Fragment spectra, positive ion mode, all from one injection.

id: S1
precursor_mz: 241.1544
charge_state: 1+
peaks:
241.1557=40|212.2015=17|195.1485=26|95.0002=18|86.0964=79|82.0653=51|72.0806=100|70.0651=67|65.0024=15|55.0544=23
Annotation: The ion is C12H21N2O3+. Likely class: Carboxylic acids and derivatives. RT = 16.2 min Energy setting: 50.
Annotated peaks: 241.1557 precursor; 195.1485 C11H19N2O+ loss of CH2O2; 95.0002 C4HNO2+•; 86.0964 C5H12N+; 82.0653 C5H8N+; 72.0806 C4H10N+; 70.0651 C4H8N+; 65.0024 C4HO+; 55.0544 C4H7+

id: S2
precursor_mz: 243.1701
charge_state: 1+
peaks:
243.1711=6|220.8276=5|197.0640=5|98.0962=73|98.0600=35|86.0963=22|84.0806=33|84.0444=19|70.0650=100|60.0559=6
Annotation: The ion is C12H23N2O3+. RT = 16.3 min Energy setting: 50.
Annotated peaks: 243.1711 precursor; 98.0962 C6H12N+; 98.0600 C5H8NO+; 86.0963 C5H12N+; 84.0806 C5H10N+; 84.0444 C4H6NO+; 70.0650 C4H8N+

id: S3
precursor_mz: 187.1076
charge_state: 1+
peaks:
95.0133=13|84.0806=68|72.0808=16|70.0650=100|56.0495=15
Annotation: The ion is C8H15N2O3+. RT = 16.3 min Energy setting: 50.
Annotated peaks: 95.0133 C5H3O2+ loss of C3H12N2O; 84.0806 C5H10N+; 72.0808 C4H10N+; 70.0650 C4H8N+; 56.0495 C3H6N+

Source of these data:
Source: Escherichia coli
MS platform: Thermo Orbitrap Exploris 240
Time: 0 h
Material: culture supernatant
Strain: clinical isolate
Dose: 4x MIC
Data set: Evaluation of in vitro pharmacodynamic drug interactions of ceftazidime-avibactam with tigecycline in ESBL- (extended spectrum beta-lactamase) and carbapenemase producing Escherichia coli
